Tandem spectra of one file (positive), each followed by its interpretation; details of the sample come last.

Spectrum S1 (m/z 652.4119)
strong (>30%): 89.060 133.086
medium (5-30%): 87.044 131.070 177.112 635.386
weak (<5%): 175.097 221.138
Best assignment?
Level 3: C28H58O15 | [M+NH4]+ | HO-PEG14-OH or isomer | OCCOCCOCCOCCOCCOCCOCCOCCOCCOCCOCCOCCOCCOCCO. Elutes at 163 s.
Peak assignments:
m/z 87.044 C4H7O2+
m/z 89.060 C4H9O2+
m/z 131.070 C6H11O3+
m/z 133.086 C6H13O3+
m/z 175.097 C8H15O4+
m/z 177.112 C8H17O4+
m/z 221.138 C10H21O5+
m/z 635.386 C28H59O15+ (loss of NH3)

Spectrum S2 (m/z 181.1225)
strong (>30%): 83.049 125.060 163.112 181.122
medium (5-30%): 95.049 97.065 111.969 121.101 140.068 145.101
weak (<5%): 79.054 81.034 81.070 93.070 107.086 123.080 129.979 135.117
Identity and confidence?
Ion formula C11H17O2+; adduct and structure open. (p = 1.00). Elutes at 148 s.
Peak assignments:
m/z 83.049 C5H7O+ (loss of C6H10O)
m/z 95.049 C6H7O+ (loss of C5H10O)
m/z 97.065 C6H9O+ (loss of C5H8O)
m/z 121.101 C9H13+ (loss of C2H4O2)
m/z 125.060 C7H9O2+ (loss of C4H8)
m/z 135.117 C10H15+ (loss of CH2O2)
m/z 145.101 C11H13+ (loss of 2 H2O)
m/z 163.112 C11H15O+ (loss of H2O)
m/z 181.122 precursor

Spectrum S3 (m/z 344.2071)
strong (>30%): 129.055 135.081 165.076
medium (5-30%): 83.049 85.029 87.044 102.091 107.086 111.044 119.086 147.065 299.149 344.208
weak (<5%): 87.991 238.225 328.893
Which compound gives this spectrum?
Best ion formula, uncertain: C17H30NO6+. (p = 0.64). Elutes at 167 s.
Peak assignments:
m/z 83.049 C5H7O+
m/z 85.029 C4H5O2+
m/z 87.044 C4H7O2+
m/z 107.086 C8H11+
m/z 111.044 C6H7O2+
m/z 119.086 C9H11+
m/z 129.055 C6H9O3+
m/z 135.081 C9H11O+
m/z 147.065 C6H11O4+
m/z 165.076 C6H13O5+
m/z 299.149 C15H23O6+ (loss of C2H7N)
m/z 344.208 precursor

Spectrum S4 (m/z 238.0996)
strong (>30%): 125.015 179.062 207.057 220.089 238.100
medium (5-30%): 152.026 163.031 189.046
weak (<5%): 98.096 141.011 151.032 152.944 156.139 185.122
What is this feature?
Ketamine, C13H16ClNO, [M+H]+, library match (level 2). SMILES CNC1(c2ccccc2Cl)CCCCC1=O. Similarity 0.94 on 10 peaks. Elutes at 147 s.
Peak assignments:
m/z 125.015 C7H6Cl+ chlorobenzyl
m/z 141.011 C7H6ClO+ (loss of C6H11N)
m/z 151.032 C9H8Cl+ (loss of C4H9NO)
m/z 152.026 C8H7ClN+ (loss of C5H10O)
m/z 163.031 C10H8Cl+ (loss of C3H9NO)
m/z 179.062 C11H12Cl+ (loss of C2H5NO)
m/z 189.046 C12H10Cl+ (loss of CH7NO)
m/z 207.057 C12H12ClO+ (loss of CH5N)
m/z 220.089 C13H15ClN+ (loss of H2O)
m/z 238.100 precursor

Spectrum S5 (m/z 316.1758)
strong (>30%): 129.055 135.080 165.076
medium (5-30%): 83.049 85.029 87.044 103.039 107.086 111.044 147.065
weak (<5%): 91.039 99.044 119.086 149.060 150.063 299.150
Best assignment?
Ion formula C15H26NO6+; adduct and structure open. (p = 0.99). Elutes at 169 s.
Peak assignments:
m/z 83.049 C5H7O+
m/z 85.029 C4H5O2+
m/z 87.044 C4H7O2+
m/z 103.039 C4H7O3+
m/z 107.086 C8H11+
m/z 111.044 C6H7O2+
m/z 129.055 C6H9O3+
m/z 135.080 C9H11O+
m/z 147.065 C6H11O4+
m/z 165.076 C6H13O5+
m/z 299.150 C15H23O6+ (loss of NH3)

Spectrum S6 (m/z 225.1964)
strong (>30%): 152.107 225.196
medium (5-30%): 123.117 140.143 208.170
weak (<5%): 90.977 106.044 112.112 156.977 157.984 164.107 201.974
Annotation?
Likely formula C13H24N2O ([M+H]+, ion C13H25N2O+). (p = 0.94). Elutes at 28 s.
Candidates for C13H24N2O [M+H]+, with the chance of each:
C=C(C)C(=O)NC1CC(C)(C)NC(C)(C)C1, p=47%
1-(2,2,6,6-tetramethylpiperidin-4-yl)pyrrolidin-2-one, CC1(C)CC(N2CCCC2=O)CC(C)(C)N1, p=20%
N-(2,2,6,6-tetramethylpiperidin-4-yl)but-2-enamide, CC=CC(=O)NC1CC(C)(C)NC(C)(C)C1, p=6%
CC1(C)CC(NC(=O)C2CC2)CC(C)(C)N1, p=4%
something else, p=23%
Peak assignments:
m/z 112.112 C7H14N+
m/z 123.117 C9H15+
m/z 140.143 C9H18N+ (loss of C4H7NO)
m/z 152.107 C9H14NO+ (loss of C4H11N)
m/z 208.170 C13H22NO+ (loss of NH3)
m/z 225.196 precursor

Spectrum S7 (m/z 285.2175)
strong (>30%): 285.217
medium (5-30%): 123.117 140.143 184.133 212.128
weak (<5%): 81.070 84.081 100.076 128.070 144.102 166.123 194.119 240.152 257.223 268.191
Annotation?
Best ion formula, uncertain: C15H29N2O3+. (p = 0.81). Elutes at 55 s.
Peak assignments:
m/z 81.070 C6H9+
m/z 84.081 C5H10N+
m/z 100.076 C5H10NO+
m/z 123.117 C9H15+
m/z 128.070 C6H10NO2+
m/z 140.143 C9H18N+
m/z 144.102 C7H14NO2+
m/z 166.123 C10H16NO+
m/z 184.133 C10H18NO2+
m/z 212.128 C11H18NO3+ (loss of C4H11N)
m/z 257.223 C14H29N2O2+ (loss of CO)
m/z 268.191 C15H26NO3+ (loss of NH3)
m/z 285.217 precursor

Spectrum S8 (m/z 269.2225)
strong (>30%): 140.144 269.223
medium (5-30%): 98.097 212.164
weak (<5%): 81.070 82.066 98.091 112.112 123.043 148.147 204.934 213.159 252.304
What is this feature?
Ion formula C15H29N2O2+; adduct and structure open. (p = 0.99). Elutes at 159 s.
Peak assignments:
m/z 81.070 C6H9+
m/z 82.066 C5H8N+
m/z 98.097 C6H12N+
m/z 112.112 C7H14N+
m/z 140.144 C9H18N+
m/z 212.164 C12H22NO2+ (loss of C3H7N)
m/z 213.159 C11H21N2O2+ (loss of C4H8)
m/z 269.223 precursor

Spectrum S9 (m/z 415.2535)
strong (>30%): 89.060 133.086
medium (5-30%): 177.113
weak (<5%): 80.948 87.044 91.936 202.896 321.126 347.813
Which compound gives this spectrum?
C18H38O10, seen as [M+H]+; assigned to Nonaethylene glycol, OCCOCCOCCOCCOCCOCCOCCOCCOCCO. (p = 0.92). Elutes at 145 s.
Candidates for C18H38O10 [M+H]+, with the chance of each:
Nonaethylene glycol, OCCOCCOCCOCCOCCOCCOCCOCCOCCO, p=92%
something else, p=8%
Peak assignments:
m/z 89.060 C4H9O2+
m/z 133.086 C6H13O3+
m/z 177.113 C8H17O4+

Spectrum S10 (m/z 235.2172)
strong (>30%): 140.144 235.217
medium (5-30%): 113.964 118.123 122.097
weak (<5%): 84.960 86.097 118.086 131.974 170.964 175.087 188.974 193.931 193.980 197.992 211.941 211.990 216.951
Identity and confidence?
Ion formula C15H27N2+; adduct and structure open. (p = 0.93). Elutes at 21 s.
Peak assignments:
m/z 122.097 C8H12N+
m/z 140.144 C9H18N+ (loss of C6H9N)
m/z 235.217 precursor

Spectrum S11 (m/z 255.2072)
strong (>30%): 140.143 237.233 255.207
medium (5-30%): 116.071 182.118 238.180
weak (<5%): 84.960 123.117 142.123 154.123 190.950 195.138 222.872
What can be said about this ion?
Ion formula C14H27N2O2+; adduct and structure open. (p = 1.00). Elutes at 22 s.
Peak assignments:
m/z 116.071 C5H10NO2+
m/z 123.117 C9H15+
m/z 140.143 C9H18N+
m/z 142.123 C8H16NO+
m/z 154.123 C9H16NO+
m/z 182.118 C10H16NO2+ (loss of C4H11N)
m/z 238.180 C14H24NO2+ (loss of NH3)
m/z 255.207 precursor

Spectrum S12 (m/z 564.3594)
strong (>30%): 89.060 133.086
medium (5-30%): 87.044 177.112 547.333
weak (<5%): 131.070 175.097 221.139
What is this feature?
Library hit: dodecaethylene glycol; C24H50O13; [M+NH4]+; OCCOCCOCCOCCOCCOCCOCCOCCOCCOCCOCCOCCO. Elutes at 157 s.
Peak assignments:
m/z 87.044 C4H7O2+
m/z 89.060 C4H9O2+
m/z 131.070 C6H11O3+
m/z 133.086 C6H13O3+
m/z 175.097 C8H15O4+
m/z 177.112 C8H17O4+
m/z 221.139 C10H21O5+
m/z 547.333 C24H51O13+ (loss of NH3)

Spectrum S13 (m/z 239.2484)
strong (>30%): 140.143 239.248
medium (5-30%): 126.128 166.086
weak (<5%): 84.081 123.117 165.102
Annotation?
Likely formula C15H30N2 ([M+H]+, ion C15H31N2+). (p = 0.97). Elutes at 26 s.
Peak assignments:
m/z 126.128 C8H16N+
m/z 140.143 C9H18N+ (loss of C6H13N)
m/z 239.248 precursor

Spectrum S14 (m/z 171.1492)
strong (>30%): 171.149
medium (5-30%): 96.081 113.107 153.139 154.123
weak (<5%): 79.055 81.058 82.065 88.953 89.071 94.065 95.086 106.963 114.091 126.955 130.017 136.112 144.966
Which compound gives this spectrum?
Likely formula C9H18N2O ([M+H]+, ion C9H19N2O+). (p = 0.86). Elutes at 25 s.
Peak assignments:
m/z 79.055 C6H7+ (loss of C3H12N2O)
m/z 82.065 C5H8N+ (loss of C4H11NO)
m/z 89.071 C3H9N2O+ (loss of C6H10)
m/z 94.065 C6H8N+ (loss of C3H11NO)
m/z 95.086 C7H11+ (loss of C2H8N2O)
m/z 96.081 C6H10N+ (loss of C3H9NO)
m/z 113.107 C6H13N2+ (loss of C3H6O)
m/z 114.091 C6H12NO+ (loss of C3H7N)
m/z 136.112 C9H14N+ (loss of H2O + NH3)
m/z 153.139 C9H17N2+ (loss of H2O)
m/z 154.123 C9H16NO+ (loss of NH3)
m/z 171.149 precursor

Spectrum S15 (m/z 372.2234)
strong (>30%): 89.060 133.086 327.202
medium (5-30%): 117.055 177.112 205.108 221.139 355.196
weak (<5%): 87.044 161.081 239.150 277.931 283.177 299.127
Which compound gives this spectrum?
Likely formula C15H30O9 ([M+NH4]+, ion C15H34NO9+). Likely class: Carboxylic acids and derivatives. (p = 0.95). Elutes at 148 s.
Candidates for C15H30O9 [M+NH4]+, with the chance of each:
O=C(O)CCOCCOCCOCCOCCOCCOCCO, p=43%
COC(=O)COCCOCCOCCOCCOCCOCCO, p=9%
something else, p=48%
Peak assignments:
m/z 89.060 C4H9O2+
m/z 117.055 C5H9O3+
m/z 133.086 C6H13O3+
m/z 161.081 C7H13O4+
m/z 177.112 C8H17O4+
m/z 221.139 C10H21O5+
m/z 239.150 C10H23O6+
m/z 327.202 C14H31O8+ (loss of CH3NO)
m/z 355.196 C15H31O9+ (loss of NH3)

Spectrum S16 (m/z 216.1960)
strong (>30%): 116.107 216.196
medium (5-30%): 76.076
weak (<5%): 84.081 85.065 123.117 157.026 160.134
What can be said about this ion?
Ion formula C12H26NO2+; adduct and structure open. (p = 1.00). Elutes at 28 s.
Peak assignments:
m/z 76.076 C3H10NO+
m/z 85.065 C5H9O+
m/z 116.107 C6H14NO+
m/z 216.196 precursor

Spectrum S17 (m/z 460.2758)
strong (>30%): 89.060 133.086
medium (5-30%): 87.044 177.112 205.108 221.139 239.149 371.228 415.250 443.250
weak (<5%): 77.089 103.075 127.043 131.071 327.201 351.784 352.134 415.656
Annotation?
Likely formula C19H38O11 ([M+NH4]+, ion C19H42NO11+). Likely class: Carboxylic acids and derivatives. (p = 0.93). Elutes at 158 s.
Candidates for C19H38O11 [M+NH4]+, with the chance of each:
O=COCCOCCOCCOCCOCCOCCOCCOCCOCCO (in silico), p=18%
O=C(O)CCOCCOCCOCCOCCOCCOCCOCCOCCO, p=12%
something else, p=70%
Peak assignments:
m/z 87.044 C4H7O2+
m/z 89.060 C4H9O2+
m/z 131.071 C6H11O3+
m/z 133.086 C6H13O3+
m/z 177.112 C8H17O4+
m/z 205.108 C9H17O5+
m/z 221.139 C10H21O5+
m/z 239.149 C10H23O6+
m/z 371.228 C16H35O9+ (loss of C3H7NO2)
m/z 443.250 C19H39O11+ (loss of NH3)

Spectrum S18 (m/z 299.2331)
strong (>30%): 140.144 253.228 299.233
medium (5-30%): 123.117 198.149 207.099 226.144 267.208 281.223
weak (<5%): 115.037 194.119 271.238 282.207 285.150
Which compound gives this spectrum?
Ion formula C16H31N2O3+; adduct and structure open. Likely class: Carboxylic acids and derivatives. (p = 0.98). Elutes at 125 s.
Peak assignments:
m/z 123.117 C9H15+
m/z 140.144 C9H18N+
m/z 198.149 C11H20NO2+
m/z 226.144 C12H20NO3+ (loss of C4H11N)
m/z 253.228 C15H29N2O+ (loss of CH2O2)
m/z 267.208 C15H27N2O2+ (loss of CH4O)
m/z 271.238 C15H31N2O2+ (loss of CO)
m/z 281.223 C16H29N2O2+ (loss of H2O)
m/z 282.207 C16H28NO3+ (loss of NH3)
m/z 299.233 precursor

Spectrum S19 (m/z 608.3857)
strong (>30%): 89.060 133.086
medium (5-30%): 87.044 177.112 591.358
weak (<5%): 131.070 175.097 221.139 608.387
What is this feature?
Tentative: HO-PEG13-OH (C26H54O14, [M+NH4]+), OCCOCCOCCOCCOCCOCCOCCOCCOCCOCCOCCOCCOCCO, or a close isomer. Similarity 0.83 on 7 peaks. Elutes at 160 s.
Peak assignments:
m/z 87.044 C4H7O2+
m/z 89.060 C4H9O2+
m/z 133.086 C6H13O3+
m/z 177.112 C8H17O4+
m/z 221.139 C10H21O5+
m/z 608.387 precursor

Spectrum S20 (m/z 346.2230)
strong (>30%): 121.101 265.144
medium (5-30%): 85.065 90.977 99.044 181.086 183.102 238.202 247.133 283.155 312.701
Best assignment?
Likely formula C17H28O6 ([M+NH4]+, ion C17H32NO6+). (p = 0.93). Elutes at 160 s.
Peak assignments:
m/z 85.065 C5H9O+
m/z 99.044 C5H7O2+
m/z 121.101 C9H13+
m/z 181.086 C10H13O3+
m/z 183.102 C10H15O3+
m/z 247.133 C15H19O3+ (loss of C2H13NO3)
m/z 265.144 C15H21O4+ (loss of C2H11NO2)
m/z 283.155 C15H23O5+ (loss of C2H9NO)

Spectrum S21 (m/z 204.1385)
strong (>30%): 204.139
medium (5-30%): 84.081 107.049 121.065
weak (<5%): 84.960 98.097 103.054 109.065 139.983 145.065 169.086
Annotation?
Ion formula C13H18NO+; adduct and structure open. (p = 0.99). Elutes at 145 s.
Peak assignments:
m/z 84.081 C5H10N+
m/z 98.097 C6H12N+
m/z 103.054 C8H7+
m/z 107.049 C7H7O+ (loss of C6H11N)
m/z 109.065 C7H9O+ (loss of C6H9N)
m/z 121.065 C8H9O+ (loss of C5H9N)
m/z 145.065 C10H9O+ (loss of C3H9N)
m/z 204.139 precursor

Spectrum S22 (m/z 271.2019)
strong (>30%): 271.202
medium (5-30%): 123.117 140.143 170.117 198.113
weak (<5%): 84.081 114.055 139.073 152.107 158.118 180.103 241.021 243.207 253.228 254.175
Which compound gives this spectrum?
Likely formula C14H26N2O3 ([M+H]+, ion C14H27N2O3+). (p = 0.94). Elutes at 29 s.
Candidates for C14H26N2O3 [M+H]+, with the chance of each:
CC1(C)CC(N(C=O)CCCC(=O)O)CC(C)(C)N1 (in silico), p=16%
CC1(C)CC(NC(=O)CCCC(=O)O)CC(C)(C)N1, p=5%
something else, p=79%
Peak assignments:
m/z 84.081 C5H10N+
m/z 114.055 C5H8NO2+
m/z 123.117 C9H15+
m/z 140.143 C9H18N+
m/z 152.107 C9H14NO+
m/z 158.118 C8H16NO2+
m/z 170.117 C9H16NO2+
m/z 198.113 C10H16NO3+ (loss of C4H11N)
m/z 243.207 C13H27N2O2+ (loss of CO)
m/z 254.175 C14H24NO3+ (loss of NH3)
m/z 271.202 precursor

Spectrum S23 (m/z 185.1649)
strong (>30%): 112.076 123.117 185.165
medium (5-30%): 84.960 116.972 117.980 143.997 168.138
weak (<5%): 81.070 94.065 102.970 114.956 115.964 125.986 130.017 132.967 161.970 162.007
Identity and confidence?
Ion formula C10H21N2O+; adduct and structure open. (p = 0.96). Elutes at 20 s.
Peak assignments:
m/z 81.070 C6H9+
m/z 94.065 C6H8N+ (loss of C4H13NO)
m/z 112.076 C6H10NO+ (loss of C4H11N)
m/z 123.117 C9H15+ (loss of CH6N2O)
m/z 168.138 C10H18NO+ (loss of NH3)
m/z 185.165 precursor

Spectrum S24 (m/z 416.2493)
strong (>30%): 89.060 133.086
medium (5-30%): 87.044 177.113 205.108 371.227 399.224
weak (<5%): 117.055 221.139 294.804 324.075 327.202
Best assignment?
Likely formula C17H34O10 ([M+NH4]+, ion C17H38NO10+). (p = 0.93). Elutes at 153 s.
Candidates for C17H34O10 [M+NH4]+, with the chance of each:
O=COCCOCCOCCOCCOCCOCCOCCOCCO (in silico), p=20%
something else, p=80%
Peak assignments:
m/z 87.044 C4H7O2+
m/z 89.060 C4H9O2+
m/z 117.055 C5H9O3+
m/z 133.086 C6H13O3+
m/z 177.113 C8H17O4+
m/z 205.108 C9H17O5+
m/z 371.227 C16H35O9+ (loss of CH3NO)
m/z 399.224 C17H35O10+ (loss of NH3)

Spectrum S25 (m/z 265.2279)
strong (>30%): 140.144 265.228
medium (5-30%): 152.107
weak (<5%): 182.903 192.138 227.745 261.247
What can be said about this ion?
Likely formula C16H28N2O ([M+H]+, ion C16H29N2O+). (p = 0.78). Elutes at 126 s.
Peak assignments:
m/z 140.144 C9H18N+
m/z 152.107 C9H14NO+
m/z 265.228 precursor

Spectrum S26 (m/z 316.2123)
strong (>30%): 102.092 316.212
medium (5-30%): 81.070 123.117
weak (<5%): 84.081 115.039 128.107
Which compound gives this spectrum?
Likely formula C16H29NO5 ([M+H]+, ion C16H30NO5+). Likely class: Fatty Acyls. (p = 0.91). Elutes at 128 s.
Candidates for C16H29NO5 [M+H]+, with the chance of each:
COC(=O)CCC(=O)OCCN1C(C)(C)CC(O)CC1(C)C, p=11%
CC1(C)CC(OC(=O)CCCC(=O)O)CC(C)(C)N1CCO (in silico), p=3%
COC(=O)CCC(=O)OC1CC(C)(C)N(CCO)C(C)(C)C1 (in silico), p=3%
something else, p=83%
Peak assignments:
m/z 81.070 C6H9+
m/z 102.092 C5H12NO+
m/z 123.117 C9H15+
m/z 316.212 precursor

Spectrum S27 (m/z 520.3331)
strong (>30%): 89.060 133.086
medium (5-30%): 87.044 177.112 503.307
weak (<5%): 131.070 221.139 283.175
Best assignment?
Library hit: undecaethylene glycol; C22H46O12; [M+NH4]+; OCCOCCOCCOCCOCCOCCOCCOCCOCCOCCOCCO. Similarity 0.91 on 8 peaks. Elutes at 153 s.
Peak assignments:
m/z 87.044 C4H7O2+
m/z 89.060 C4H9O2+
m/z 131.070 C6H11O3+
m/z 133.086 C6H13O3+
m/z 177.112 C8H17O4+
m/z 221.139 C10H21O5+
m/z 503.307 C22H47O12+ (loss of NH3)

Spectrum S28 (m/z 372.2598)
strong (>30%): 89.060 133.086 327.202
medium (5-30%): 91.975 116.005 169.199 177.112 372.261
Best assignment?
Likely formula C16H34O8 ([M+NH4]+, ion C16H38NO8+). Likely class: Organooxygen compounds. (p = 0.94). Elutes at 129 s.
Candidates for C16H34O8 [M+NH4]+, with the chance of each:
CCOCCOCCOCCOCCOCCOCCOCCO, p=20%
something else, p=80%
Peak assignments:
m/z 89.060 C4H9O2+
m/z 133.086 C6H13O3+
m/z 177.112 C8H17O4+
m/z 327.202 C14H31O8+ (loss of C2H7N)
m/z 372.261 precursor

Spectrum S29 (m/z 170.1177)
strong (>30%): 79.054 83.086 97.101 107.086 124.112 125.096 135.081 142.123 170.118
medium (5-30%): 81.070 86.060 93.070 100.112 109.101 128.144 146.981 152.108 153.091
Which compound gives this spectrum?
Ion formula C9H16NO2+; adduct and structure open. (p = 1.00). Elutes at 148 s.
Peak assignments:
m/z 79.054 C6H7+ (loss of C3H9NO2)
m/z 81.070 C6H9+ (loss of C3H7NO2)
m/z 83.086 C6H11+ (loss of C3H5NO2)
m/z 86.060 C4H8NO+ (loss of C5H8O)
m/z 93.070 C7H9+ (loss of C2H7NO2)
m/z 97.101 C7H13+ (loss of C2H3NO2)
m/z 100.112 C6H14N+ (loss of C3H2O2)
m/z 107.086 C8H11+ (loss of CH5NO2)
m/z 109.101 C8H13+ (loss of CH3NO2)
m/z 124.112 C8H14N+ (loss of CH2O2)
m/z 125.096 C8H13O+ (loss of CH3NO)
m/z 135.081 C9H11O+ (loss of H2O + NH3)
m/z 142.123 C8H16NO+ (loss of CO)
m/z 152.108 C9H14NO+ (loss of H2O)
m/z 153.091 C9H13O2+ (loss of NH3)
m/z 170.118 precursor

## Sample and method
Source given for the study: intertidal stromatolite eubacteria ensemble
Instrument: Q Exactive
Preparation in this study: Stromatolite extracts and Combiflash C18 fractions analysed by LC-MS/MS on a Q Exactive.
Run details: setting: intertidal pool
Title: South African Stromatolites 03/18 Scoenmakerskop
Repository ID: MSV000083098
